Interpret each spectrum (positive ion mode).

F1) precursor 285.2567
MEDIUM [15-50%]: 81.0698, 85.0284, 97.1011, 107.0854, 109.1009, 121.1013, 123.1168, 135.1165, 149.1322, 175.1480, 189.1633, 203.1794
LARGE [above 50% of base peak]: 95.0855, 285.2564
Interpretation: Ion formula C21H33+; adduct and structure open. Likely class: Steroids and steroid derivatives. Confidence 1.00. tR 4.9 min.
Structure candidates, most likely first: pregnanediol, CC(O)C1CCC2C3CCC4CC(O)CCC4(C)C3CCC12C as [M+H-2H2O]+ 0.45 | 5alpha-pregnene-3beta-ol, C=CC1CCC2C3CCC4CC(O)CCC4(C)C3CCC12C as [M+H-H2O]+ 0.04 | something else 0.51
Peak formulas, by exact mass: 285.2564 C21H33+ precursor | 203.1794 C15H23+ | 189.1633 C14H21+ | 175.1480 C13H19+ | 149.1322 C11H17+ | 135.1165 C10H15+ | 123.1168 C9H15+ | 121.1013 C9H13+ | 109.1009 C8H13+ | 107.0854 C8H11+ | 97.1011 C7H13+ | 95.0855 C7H11+ | 81.0698 C6H9+

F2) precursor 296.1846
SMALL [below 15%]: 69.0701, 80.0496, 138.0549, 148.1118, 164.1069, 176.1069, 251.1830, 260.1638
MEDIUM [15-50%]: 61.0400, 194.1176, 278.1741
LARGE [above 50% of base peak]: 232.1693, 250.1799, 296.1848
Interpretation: C16H26NO4+; most likely C16H25NO4 as [M+H]+. No structure assigned. Confidence 0.94. tR 5.0 min.
Peak formulas, by exact mass: 296.1848 C16H26NO4+ precursor | 278.1741 C16H24NO3+ | 260.1638 C16H22NO2+ | 250.1799 C15H24NO2+ | 232.1693 C15H22NO+ | 194.1176 C11H16NO2+ | 176.1069 C11H14NO+ | 164.1069 C10H14NO+ | 148.1118 C10H14N+ | 138.0549 C7H8NO2+ | 80.0496 C5H6N+ | 69.0701 C5H9+

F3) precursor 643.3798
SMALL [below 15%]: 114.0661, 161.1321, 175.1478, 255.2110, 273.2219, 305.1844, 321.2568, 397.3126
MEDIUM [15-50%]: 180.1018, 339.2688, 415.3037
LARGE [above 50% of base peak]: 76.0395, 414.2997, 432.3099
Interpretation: C32H55N2O11+; most likely C32H51NO11 as [M+NH4]+. No structure assigned. Likely class: Steroids and steroid derivatives. Confidence 0.90. tR 4.6 min.
Structure candidates for C32H51NO11 [M+NH4]+, most likely first: Glycochenodeoxycholic acid 3-glucuronide, CC(CCC(=O)NCC(=O)O)C1CCC2C3C(O)CC4CC(OC5OC(C(=O)O)C(O)C(O)C5O)CCC4(C)C3CCC12C 0.30 | something else 0.70
Peak formulas, by exact mass: 432.3099 C26H42NO4+ | 414.2997 C26H40NO3+ | 339.2688 C24H35O+ | 321.2568 C24H33+ | 305.1844 C17H25N2O3+ | 273.2219 C19H29O+ | 255.2110 C19H27+ | 180.1018 C10H14NO2+ | 175.1478 C13H19+ | 161.1321 C12H17+ | 76.0395 C2H6NO2+

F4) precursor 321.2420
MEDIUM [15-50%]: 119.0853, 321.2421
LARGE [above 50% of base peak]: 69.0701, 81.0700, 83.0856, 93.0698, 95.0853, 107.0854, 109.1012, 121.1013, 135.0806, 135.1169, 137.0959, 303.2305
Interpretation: Ion formula C20H33O3+; adduct and structure open. Confidence 1.00. tR 4.7 min.
Peak formulas, by exact mass: 321.2421 C20H33O3+ precursor | 303.2305 C20H31O2+ | 137.0959 C9H13O+ | 135.1169 C10H15+ | 135.0806 C9H11O+ | 121.1013 C9H13+ | 119.0853 C9H11+ | 109.1012 C8H13+ | 107.0854 C8H11+ | 95.0853 C7H11+ | 93.0698 C7H9+ | 83.0856 C6H11+ | 81.0700 C6H9+ | 69.0701 C5H9+

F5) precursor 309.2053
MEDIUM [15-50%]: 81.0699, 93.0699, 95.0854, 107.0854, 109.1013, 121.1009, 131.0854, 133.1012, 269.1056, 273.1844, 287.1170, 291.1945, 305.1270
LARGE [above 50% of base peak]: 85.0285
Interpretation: Ion formula C18H29O4+; adduct and structure open. Confidence 0.98. tR 4.4 min.
Peak formulas, by exact mass: 291.1945 C18H27O3+ | 273.1844 C18H25O2+ | 133.1012 C10H13+ | 131.0854 C10H11+ | 121.1009 C9H13+ | 109.1013 C8H13+ | 107.0854 C8H11+ | 95.0854 C7H11+ | 93.0699 C7H9+ | 85.0285 C4H5O2+ | 81.0699 C6H9+

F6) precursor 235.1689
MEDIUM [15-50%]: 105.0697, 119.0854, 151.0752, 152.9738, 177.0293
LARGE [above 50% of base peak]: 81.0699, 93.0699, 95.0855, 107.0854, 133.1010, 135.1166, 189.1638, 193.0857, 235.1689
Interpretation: Ion formula C15H23O2+; adduct and structure open. Confidence 1.00. tR 4.3 min.
Peak formulas, by exact mass: 235.1689 C15H23O2+ precursor | 189.1638 C14H21+ | 151.0752 C9H11O2+ | 135.1166 C10H15+ | 133.1010 C10H13+ | 119.0854 C9H11+ | 107.0854 C8H11+ | 105.0697 C8H9+ | 95.0855 C7H11+ | 93.0699 C7H9+ | 81.0699 C6H9+

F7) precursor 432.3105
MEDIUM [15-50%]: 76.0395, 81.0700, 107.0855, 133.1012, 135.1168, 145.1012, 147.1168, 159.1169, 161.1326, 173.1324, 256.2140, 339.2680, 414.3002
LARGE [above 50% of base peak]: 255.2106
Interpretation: Ion formula C26H42NO4+; adduct and structure open. Confidence 1.00. tR 4.5 min.
Structure candidates, most likely first: Glycoursodeoxycholic acid, CC(CCC(=O)NCC(=O)O)C1CCC2C3C(O)CC4CC(O)CCC4(C)C3CCC12C as [M+H-H2O]+ 0.11 | CC(CCC(=O)NCC(=O)O)C1CCC2C3CC=C4CC(O)CCC4(C)C3CCC12C as [M+H]+ 0.05 | Glycohyodeoxycholic acid, CC(CCC(=O)NCC(=O)O)C1CCC2C3CC(O)C4CC(O)CCC4(C)C3CCC12C as [M+H-H2O]+ 0.04 | something else 0.80
Peak formulas, by exact mass: 414.3002 C26H40NO3+ | 339.2680 C24H35O+ | 255.2106 C19H27+ | 173.1324 C13H17+ | 161.1326 C12H17+ | 159.1169 C12H15+ | 147.1168 C11H15+ | 145.1012 C11H13+ | 135.1168 C10H15+ | 133.1012 C10H13+ | 107.0855 C8H11+ | 81.0700 C6H9+ | 76.0395 C2H6NO2+

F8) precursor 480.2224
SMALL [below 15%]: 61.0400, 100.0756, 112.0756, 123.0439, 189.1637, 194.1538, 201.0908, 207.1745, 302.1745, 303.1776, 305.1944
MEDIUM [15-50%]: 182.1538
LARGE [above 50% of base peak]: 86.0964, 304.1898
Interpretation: C24H34NO9+; most likely C24H33NO9 as [M+H]+. No structure assigned. Confidence 0.93. tR 4.1 min.
Peak formulas, by exact mass: 304.1898 C18H26NO3+ | 302.1745 C18H24NO3+ | 201.0908 C13H13O2+ | 194.1538 C12H20NO+ | 182.1538 C11H20NO+ | 123.0439 C7H7O2+ | 112.0756 C6H10NO+ | 86.0964 C5H12N+

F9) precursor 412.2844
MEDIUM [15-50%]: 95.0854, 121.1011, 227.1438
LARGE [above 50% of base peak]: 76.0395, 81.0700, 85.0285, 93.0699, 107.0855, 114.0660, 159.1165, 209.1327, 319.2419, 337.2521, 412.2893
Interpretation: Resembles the [M+H-2H2O]+ spectrum of Glycoursodeoxycholic acid (CC(CCC(=O)NCC(=O)O)C1CCC2C3C(O)CC4CC(O)CCC4(C)C3CCC12C, m/z 414.3003); the precursor differs by -H2. Ion formula C26H38NO3+. Treat the relationship as a lead only. tR 4.5 min.
Peak formulas, by exact mass: 337.2521 C24H33O+ | 319.2419 C24H31+ | 227.1438 C16H19O+ | 209.1327 C16H17+ | 159.1165 C12H15+ | 121.1011 C9H13+ | 107.0855 C8H11+ | 95.0854 C7H11+ | 93.0699 C7H9+ | 81.0700 C6H9+ | 76.0395 C2H6NO2+

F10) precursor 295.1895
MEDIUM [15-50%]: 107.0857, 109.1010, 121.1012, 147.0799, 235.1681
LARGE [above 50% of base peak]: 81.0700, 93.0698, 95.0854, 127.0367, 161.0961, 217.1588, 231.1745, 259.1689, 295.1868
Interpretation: Ion formula C17H27O4+; adduct and structure open. Confidence 0.96. tR 4.9 min.
Peak formulas, by exact mass: 295.1868 C17H27O4+ precursor | 259.1689 C17H23O2+ | 235.1681 C15H23O2+ | 231.1745 C16H23O+ | 217.1588 C15H21O+ | 161.0961 C11H13O+ | 147.0799 C10H11O+ | 121.1012 C9H13+ | 109.1010 C8H13+ | 107.0857 C8H11+ | 95.0854 C7H11+ | 93.0698 C7H9+ | 81.0700 C6H9+

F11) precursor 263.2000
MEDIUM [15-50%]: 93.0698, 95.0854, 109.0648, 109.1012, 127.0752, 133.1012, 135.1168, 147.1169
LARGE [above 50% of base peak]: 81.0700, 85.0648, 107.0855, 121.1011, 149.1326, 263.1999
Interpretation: Ion formula C17H27O2+; adduct and structure open. Confidence 1.00. tR 4.6 min.
Peak formulas, by exact mass: 263.1999 C17H27O2+ precursor | 149.1326 C11H17+ | 147.1169 C11H15+ | 135.1168 C10H15+ | 133.1012 C10H13+ | 127.0752 C7H11O2+ | 121.1011 C9H13+ | 109.1012 C8H13+ | 109.0648 C7H9O+ | 107.0855 C8H11+ | 95.0854 C7H11+ | 93.0698 C7H9+ | 85.0648 C5H9O+ | 81.0700 C6H9+

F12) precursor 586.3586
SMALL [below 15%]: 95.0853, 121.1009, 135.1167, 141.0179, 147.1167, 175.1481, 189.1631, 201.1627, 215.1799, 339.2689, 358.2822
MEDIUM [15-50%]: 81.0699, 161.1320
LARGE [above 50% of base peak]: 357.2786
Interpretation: C30H52NO10+; most likely C30H48O10 as [M+NH4]+. No structure assigned. Confidence 0.97. tR 4.6 min.
Structure candidates for C30H48O10 [M+NH4]+, most likely first: CC(CCC(=O)O)C1CCC2C3C(O)CC4CC(OC5OC(C(=O)O)C(O)C(O)C5O)CCC4(C)C3CCC12C 0.14 | chenodeoxycholoyl-24-O-(beta-glucuronate), CC(CCC(=O)OC1OC(C(=O)O)C(O)C(O)C1O)C1CCC2C3C(O)CC4CC(O)CCC4(C)C3CCC12C 0.11 | hyodeoxycholate 6-O-(beta-glucuronate), CC(CCC(=O)O)C1CCC2C3CC(OC4OC(C(=O)O)C(O)C(O)C4O)C4CC(O)CCC4(C)C3CCC12C 0.06 | deoxycholic acid 3-glucuronide, CC(CCC(=O)O)C1CCC2C3CCC4CC(OC5OC(C(=O)O)C(O)C(O)C5O)CCC4(C)C3CC(O)C12C 0.05 | something else 0.64
Peak formulas, by exact mass: 357.2786 C24H37O2+ | 215.1799 C16H23+ | 201.1627 C15H21+ | 189.1631 C14H21+ | 175.1481 C13H19+ | 161.1320 C12H17+ | 147.1167 C11H15+ | 141.0179 C6H5O4+ | 135.1167 C10H15+ | 121.1009 C9H13+ | 95.0853 C7H11+ | 81.0699 C6H9+

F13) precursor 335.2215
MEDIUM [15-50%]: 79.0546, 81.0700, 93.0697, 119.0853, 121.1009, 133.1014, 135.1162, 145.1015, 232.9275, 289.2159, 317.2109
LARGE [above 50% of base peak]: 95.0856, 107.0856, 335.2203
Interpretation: Ion formula C20H31O4+; adduct and structure open. Confidence 1.00. tR 4.8 min.
Peak formulas, by exact mass: 335.2203 C20H31O4+ precursor | 317.2109 C20H29O3+ | 289.2159 C19H29O2+ | 145.1015 C11H13+ | 135.1162 C10H15+ | 133.1014 C10H13+ | 121.1009 C9H13+ | 119.0853 C9H11+ | 107.0856 C8H11+ | 95.0856 C7H11+ | 93.0697 C7H9+ | 81.0700 C6H9+ | 79.0546 C6H7+

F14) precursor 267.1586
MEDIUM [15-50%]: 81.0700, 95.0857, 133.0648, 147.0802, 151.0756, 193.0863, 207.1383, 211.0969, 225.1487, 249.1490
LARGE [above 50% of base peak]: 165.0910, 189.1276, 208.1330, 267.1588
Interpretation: Ion formula C15H23O4+; adduct and structure open. Confidence 1.00. tR 4.8 min.
Peak formulas, by exact mass: 267.1588 C15H23O4+ precursor | 249.1490 C15H21O3+ | 225.1487 C13H21O3+ | 211.0969 C11H15O4+ | 207.1383 C13H19O2+ | 193.0863 C11H13O3+ | 189.1276 C13H17O+ | 165.0910 C10H13O2+ | 151.0756 C9H11O2+ | 147.0802 C10H11O+ | 133.0648 C9H9O+ | 95.0857 C7H11+ | 81.0700 C6H9+

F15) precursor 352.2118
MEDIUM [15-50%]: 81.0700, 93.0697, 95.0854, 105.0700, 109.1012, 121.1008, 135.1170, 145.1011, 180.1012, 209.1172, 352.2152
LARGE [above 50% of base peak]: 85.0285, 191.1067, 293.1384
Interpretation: Ion formula C19H30NO5+; adduct and structure open. Confidence 0.95. tR 4.4 min.
Peak formulas, by exact mass: 352.2152 C19H30NO5+ precursor | 293.1384 C16H21O5+ | 209.1172 C12H17O3+ | 191.1067 C12H15O2+ | 180.1012 C10H14NO2+ | 145.1011 C11H13+ | 135.1170 C10H15+ | 121.1008 C9H13+ | 109.1012 C8H13+ | 105.0700 C8H9+ | 95.0854 C7H11+ | 93.0697 C7H9+ | 85.0285 C4H5O2+ | 81.0700 C6H9+

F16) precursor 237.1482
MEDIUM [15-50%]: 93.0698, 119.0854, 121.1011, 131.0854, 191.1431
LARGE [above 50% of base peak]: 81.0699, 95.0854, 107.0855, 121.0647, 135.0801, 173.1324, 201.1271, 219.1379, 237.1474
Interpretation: Level 3: related to the [M+H]+ ion of 8-[3-oxo-2-[(E)-pent-2-enyl]cyclopenten-1-yl]octanoic acid, CCC=CCC1=C(CCCCCCCC(=O)O)CCC1=O, with -C4H8 (-56.0626 Da). Ion C14H21O3+, neutral C14H20O3. The link is tentative. tR 4.2 min.
Peak formulas, by exact mass: 237.1474 C14H21O3+ precursor | 219.1379 C14H19O2+ | 201.1271 C14H17O+ | 191.1431 C13H19O+ | 173.1324 C13H17+ | 135.0801 C9H11O+ | 131.0854 C10H11+ | 121.1011 C9H13+ | 121.0647 C8H9O+ | 119.0854 C9H11+ | 107.0855 C8H11+ | 95.0854 C7H11+ | 93.0698 C7H9+ | 81.0699 C6H9+

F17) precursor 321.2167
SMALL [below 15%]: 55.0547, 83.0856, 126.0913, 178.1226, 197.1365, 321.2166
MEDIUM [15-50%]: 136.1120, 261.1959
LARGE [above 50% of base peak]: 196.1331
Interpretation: Best ion formula, uncertain: C18H29N2O3+. Confidence 0.81. tR 4.3 min.
Peak formulas, by exact mass: 321.2166 C18H29N2O3+ precursor | 261.1959 C16H25N2O+ | 196.1331 C11H18NO2+ | 178.1226 C11H16NO+ | 136.1120 C9H14N+ | 126.0913 C7H12NO+ | 83.0856 C6H11+

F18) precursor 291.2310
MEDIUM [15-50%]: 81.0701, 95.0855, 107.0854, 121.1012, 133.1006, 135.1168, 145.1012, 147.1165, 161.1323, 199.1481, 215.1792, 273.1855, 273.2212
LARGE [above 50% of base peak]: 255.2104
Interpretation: Ion formula C19H31O2+; adduct and structure open. Likely class: Steroids and steroid derivatives. Possibly formed in the source. Confidence 1.00. tR 4.6 min.
Peak formulas, by exact mass: 273.2212 C19H29O+ | 255.2104 C19H27+ | 215.1792 C16H23+ | 161.1323 C12H17+ | 147.1165 C11H15+ | 145.1012 C11H13+ | 135.1168 C10H15+ | 133.1006 C10H13+ | 121.1012 C9H13+ | 107.0854 C8H11+ | 95.0855 C7H11+ | 81.0701 C6H9+

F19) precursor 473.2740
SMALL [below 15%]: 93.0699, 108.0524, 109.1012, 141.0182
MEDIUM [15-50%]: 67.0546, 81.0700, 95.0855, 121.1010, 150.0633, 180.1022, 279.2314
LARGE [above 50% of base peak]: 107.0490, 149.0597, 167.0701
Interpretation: Ion formula C24H41O9+; adduct and structure open. This ion alone may not settle the call. Confidence 0.93. tR 4.9 min.
Peak formulas, by exact mass: 279.2314 C18H31O2+ | 167.0701 C9H11O3+ | 149.0597 C9H9O2+ | 141.0182 C6H5O4+ | 121.1010 C9H13+ | 109.1012 C8H13+ | 107.0490 C7H7O+ | 95.0855 C7H11+ | 93.0699 C7H9+ | 81.0700 C6H9+ | 67.0546 C5H7+

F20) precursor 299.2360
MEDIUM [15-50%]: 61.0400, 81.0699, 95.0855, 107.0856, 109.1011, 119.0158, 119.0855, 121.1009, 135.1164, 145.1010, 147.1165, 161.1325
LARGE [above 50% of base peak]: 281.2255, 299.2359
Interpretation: Ion formula C21H31O+; adduct and structure open. Confidence 1.00. tR 4.7 min.
Peak formulas, by exact mass: 299.2359 C21H31O+ precursor | 281.2255 C21H29+ | 161.1325 C12H17+ | 147.1165 C11H15+ | 145.1010 C11H13+ | 135.1164 C10H15+ | 121.1009 C9H13+ | 119.0855 C9H11+ | 109.1011 C8H13+ | 107.0856 C8H11+ | 95.0855 C7H11+ | 81.0699 C6H9+

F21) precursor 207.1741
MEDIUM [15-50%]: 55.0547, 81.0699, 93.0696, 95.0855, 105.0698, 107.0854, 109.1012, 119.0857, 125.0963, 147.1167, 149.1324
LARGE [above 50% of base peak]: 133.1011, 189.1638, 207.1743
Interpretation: Level 4: C14H23O+. tR 4.2 min.
Peak formulas, by exact mass: 207.1743 C14H23O+ precursor | 189.1638 C14H21+ | 149.1324 C11H17+ | 147.1167 C11H15+ | 133.1011 C10H13+ | 125.0963 C8H13O+ | 119.0857 C9H11+ | 109.1012 C8H13+ | 107.0854 C8H11+ | 105.0698 C8H9+ | 95.0855 C7H11+ | 93.0696 C7H9+ | 81.0699 C6H9+ | 55.0547 C4H7+

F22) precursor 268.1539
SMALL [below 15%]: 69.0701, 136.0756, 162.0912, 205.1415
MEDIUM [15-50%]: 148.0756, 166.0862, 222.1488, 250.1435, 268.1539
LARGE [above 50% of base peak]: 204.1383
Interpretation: C14H22NO4+; most likely C14H21NO4 as [M+H]+. No structure assigned. Likely class: Carboxylic acids and derivatives. Confidence 0.86. tR 4.4 min.
Peak formulas, by exact mass: 268.1539 C14H22NO4+ precursor | 250.1435 C14H20NO3+ | 222.1488 C13H20NO2+ | 204.1383 C13H18NO+ | 166.0862 C9H12NO2+ | 162.0912 C10H12NO+ | 148.0756 C9H10NO+ | 136.0756 C8H10NO+

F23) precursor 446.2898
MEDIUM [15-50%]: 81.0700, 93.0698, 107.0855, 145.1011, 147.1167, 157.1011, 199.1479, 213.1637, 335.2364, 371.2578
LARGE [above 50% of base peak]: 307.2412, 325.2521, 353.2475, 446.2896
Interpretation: Ion formula C26H40NO5+; adduct and structure open. Likely class: Steroids and steroid derivatives. Confidence 0.99. tR 4.4 min.
Peak formulas, by exact mass: 446.2896 C26H40NO5+ precursor | 371.2578 C24H35O3+ | 353.2475 C24H33O2+ | 335.2364 C24H31O+ | 325.2521 C23H33O+ | 307.2412 C23H31+ | 213.1637 C16H21+ | 199.1479 C15H19+ | 157.1011 C12H13+ | 147.1167 C11H15+ | 145.1011 C11H13+ | 107.0855 C8H11+ | 93.0698 C7H9+ | 81.0700 C6H9+

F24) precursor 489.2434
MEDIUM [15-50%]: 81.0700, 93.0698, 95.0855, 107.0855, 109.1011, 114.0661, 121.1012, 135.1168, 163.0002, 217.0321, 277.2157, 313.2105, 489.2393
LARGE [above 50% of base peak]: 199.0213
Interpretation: Androsterone glucuronide, CC12CCC3C(CCC4CC(OC5OC(C(=O)O)C(O)C(O)C5O)CCC43C)C1CCC2=O or a close isomer (C25H38O8, [M+Na]+). Confidence 0.93. tR 4.6 min.
Structure candidates for C25H38O8 [M+Na]+, most likely first: Androsterone glucuronide, CC12CCC3C(CCC4CC(OC5OC(C(=O)O)C(O)C(O)C5O)CCC43C)C1CCC2=O 0.47 | 5alpha-dihydrotestosterone 17-O-(beta-glucuronate), CC12CCC(=O)CC1CCC1C2CCC2(C)C(OC3OC(C(=O)O)C(O)C(O)C3O)CCC12 0.05 | something else 0.48
Peak formulas, by exact mass: 277.2157 C18H29O2+ | 217.0321 C6H10NaO7+ | 199.0213 C6H8NaO6+ | 163.0002 C6H4NaO4+ | 135.1168 C10H15+ | 121.1012 C9H13+ | 109.1011 C8H13+ | 107.0855 C8H11+ | 95.0855 C7H11+ | 93.0698 C7H9+ | 81.0700 C6H9+

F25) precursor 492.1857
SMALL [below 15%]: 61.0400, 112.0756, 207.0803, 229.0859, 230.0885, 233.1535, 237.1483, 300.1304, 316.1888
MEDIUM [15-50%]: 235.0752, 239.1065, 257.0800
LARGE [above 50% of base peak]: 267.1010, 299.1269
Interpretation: C24H30NO10+; most likely C24H26O10 as [M+NH4]+. No structure assigned. Confidence 0.98. tR 4.3 min.
Peak formulas, by exact mass: 299.1269 C18H19O4+ | 267.1010 C17H15O3+ | 257.0800 C15H13O4+ | 239.1065 C16H15O2+ | 237.1483 C14H21O3+ | 235.0752 C16H11O2+ | 233.1535 C15H21O2+ | 229.0859 C14H13O3+ | 207.0803 C15H11O+

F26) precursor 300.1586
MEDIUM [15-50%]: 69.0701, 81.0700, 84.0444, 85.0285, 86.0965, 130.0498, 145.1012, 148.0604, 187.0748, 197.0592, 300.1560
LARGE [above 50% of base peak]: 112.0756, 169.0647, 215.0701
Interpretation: C18H22NO3+; most likely C18H21NO3 as [M+H]+. No structure assigned. Confidence 0.93. tR 4.4 min.
Structure candidates for C18H21NO3 [M+H]+, most likely first: O=C(C=CC=CC=Cc1ccc(O)c(O)c1)N1CCCCC1 0.45 | O=C(CC=CC=Cc1ccc2c(c1)OCO2)N1CCCCC1 0.09 | something else 0.46
Peak formulas, by exact mass: 300.1560 C18H22NO3+ precursor | 215.0701 C13H11O3+ | 197.0592 C13H9O2+ | 187.0748 C12H11O2+ | 169.0647 C12H9O+ | 145.1012 C11H13+ | 130.0498 C5H8NO3+ | 112.0756 C6H10NO+ | 86.0965 C5H12N+ | 85.0285 C4H5O2+ | 84.0444 C4H6NO+ | 81.0700 C6H9+ | 69.0701 C5H9+

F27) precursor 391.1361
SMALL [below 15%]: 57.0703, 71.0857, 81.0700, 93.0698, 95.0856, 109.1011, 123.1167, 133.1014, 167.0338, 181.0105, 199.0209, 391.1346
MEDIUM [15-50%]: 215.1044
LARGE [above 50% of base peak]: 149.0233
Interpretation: C18H24NaO8+; most likely C18H24O8 as [M+Na]+. No structure assigned. Likely class: Organooxygen compounds. Confidence 0.97. tR 4.2 min.
Peak formulas, by exact mass: 391.1346 C18H24NaO8+ precursor | 215.1044 C12H16NaO2+ | 199.0209 C6H8NaO6+ | 167.0338 C8H7O4+ | 149.0233 C8H5O3+ | 71.0857 C5H11+ | 57.0703 C4H9+

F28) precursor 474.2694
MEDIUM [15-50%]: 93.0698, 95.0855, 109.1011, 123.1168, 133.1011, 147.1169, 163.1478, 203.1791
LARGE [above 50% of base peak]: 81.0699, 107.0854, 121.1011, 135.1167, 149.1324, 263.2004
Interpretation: C23H40NO9+; most likely C23H36O9 as [M+NH4]+. No structure assigned. Confidence 0.95. tR 4.6 min.
Peak formulas, by exact mass: 263.2004 C17H27O2+ | 203.1791 C15H23+ | 163.1478 C12H19+ | 149.1324 C11H17+ | 147.1169 C11H15+ | 135.1167 C10H15+ | 133.1011 C10H13+ | 123.1168 C9H15+ | 121.1011 C9H13+ | 109.1011 C8H13+ | 107.0854 C8H11+ | 95.0855 C7H11+ | 93.0698 C7H9+ | 81.0699 C6H9+

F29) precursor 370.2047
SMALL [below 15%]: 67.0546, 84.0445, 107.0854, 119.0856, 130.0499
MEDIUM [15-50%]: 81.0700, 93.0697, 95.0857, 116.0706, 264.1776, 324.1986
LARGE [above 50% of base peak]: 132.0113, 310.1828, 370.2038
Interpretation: C19H32NO4S+; most likely C19H31NO4S as [M+H]+. No structure assigned. Likely class: Carboxylic acids and derivatives. Confidence 0.87. tR 5.0 min.
Peak formulas, by exact mass: 370.2038 C19H32NO4S+ precursor | 324.1986 C18H30NO2S+ | 310.1828 C17H28NO2S+ | 264.1776 C16H26NS+ | 132.0113 C4H6NO2S+ | 130.0499 C5H8NO3+ | 119.0856 C9H11+ | 116.0706 C5H10NO2+ | 107.0854 C8H11+ | 95.0857 C7H11+ | 93.0697 C7H9+ | 84.0445 C4H6NO+ | 81.0700 C6H9+ | 67.0546 C5H7+

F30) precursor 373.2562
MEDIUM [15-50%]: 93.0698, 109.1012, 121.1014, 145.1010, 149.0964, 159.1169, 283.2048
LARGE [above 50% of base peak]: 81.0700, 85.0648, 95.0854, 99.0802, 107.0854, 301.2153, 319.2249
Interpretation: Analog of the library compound (CC1CCC2(CO)C(C(=O)O)=CCCC2C1(C)CCC(CO)CCO); mass difference +18.0106, +H2O. That gives C20H37O6+. Treat the relationship as a lead only. tR 4.8 min.
Peak formulas, by exact mass: 319.2249 C20H31O3+ | 301.2153 C20H29O2+ | 283.2048 C20H27O+ | 159.1169 C12H15+ | 149.0964 C10H13O+ | 145.1010 C11H13+ | 121.1014 C9H13+ | 109.1012 C8H13+ | 107.0854 C8H11+ | 99.0802 C6H11O+ | 95.0854 C7H11+ | 93.0698 C7H9+ | 85.0648 C5H9O+ | 81.0700 C6H9+

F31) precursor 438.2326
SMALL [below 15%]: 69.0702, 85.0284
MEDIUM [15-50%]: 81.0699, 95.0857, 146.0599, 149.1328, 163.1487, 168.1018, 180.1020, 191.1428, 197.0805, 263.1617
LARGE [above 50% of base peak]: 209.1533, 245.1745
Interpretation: Ion formula C19H36NO10+; adduct and structure open. Confidence 0.99. tR 4.3 min.
Peak formulas, by exact mass: 245.1745 C13H25O4+ | 209.1533 C13H21O2+ | 197.0805 C10H13O4+ | 191.1428 C13H19O+ | 180.1020 C10H14NO2+ | 168.1018 C9H14NO2+ | 163.1487 C12H19+ | 149.1328 C11H17+ | 95.0857 C7H11+ | 85.0284 C4H5O2+ | 81.0699 C6H9+ | 69.0702 C5H9+

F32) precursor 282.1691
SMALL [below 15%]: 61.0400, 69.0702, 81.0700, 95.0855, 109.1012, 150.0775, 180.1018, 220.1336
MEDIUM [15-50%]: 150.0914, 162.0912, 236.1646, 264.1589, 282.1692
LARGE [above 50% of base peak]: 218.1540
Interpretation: C15H24NO4+; most likely C15H23NO4 as [M+H]+. No structure assigned. Confidence 0.95. tR 4.7 min.
Peak formulas, by exact mass: 282.1692 C15H24NO4+ precursor | 264.1589 C15H22NO3+ | 236.1646 C14H22NO2+ | 220.1336 C13H18NO2+ | 218.1540 C14H20NO+ | 180.1018 C10H14NO2+ | 162.0912 C10H12NO+ | 150.0914 C9H12NO+ | 109.1012 C8H13+ | 95.0855 C7H11+ | 81.0700 C6H9+ | 69.0702 C5H9+

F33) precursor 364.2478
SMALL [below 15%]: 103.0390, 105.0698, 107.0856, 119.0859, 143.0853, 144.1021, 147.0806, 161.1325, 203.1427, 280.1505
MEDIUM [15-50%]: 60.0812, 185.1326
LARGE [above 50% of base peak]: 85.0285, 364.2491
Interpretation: Fragments are those of a acylcarnitine. Mass fits CAR 14:4, C21H33NO4, as [M+H]+. tR 4.7 min.
Peak formulas, by exact mass: 364.2491 C21H34NO4+ precursor | 203.1427 C14H19O+ | 185.1326 C14H17+ | 161.1325 C12H17+ | 147.0806 C10H11O+ | 144.1021 C7H14NO2+ | 143.0853 C11H11+ | 119.0859 C9H11+ | 107.0856 C8H11+ | 105.0698 C8H9+ | 103.0390 C4H7O3+ | 85.0285 C4H5O2+ | 60.0812 C3H10N+

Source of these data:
Source: Homo sapiens
Instrument: Q Exactive
Study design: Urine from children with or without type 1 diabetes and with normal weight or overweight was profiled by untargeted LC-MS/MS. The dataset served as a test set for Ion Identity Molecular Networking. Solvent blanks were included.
Run details: method: C18 RP-UHPLC, positive mode, Q Exactive; material: urine; clinical group: type 1 diabetes, overweight
Study: IIN - Seed Urine Data
Accession: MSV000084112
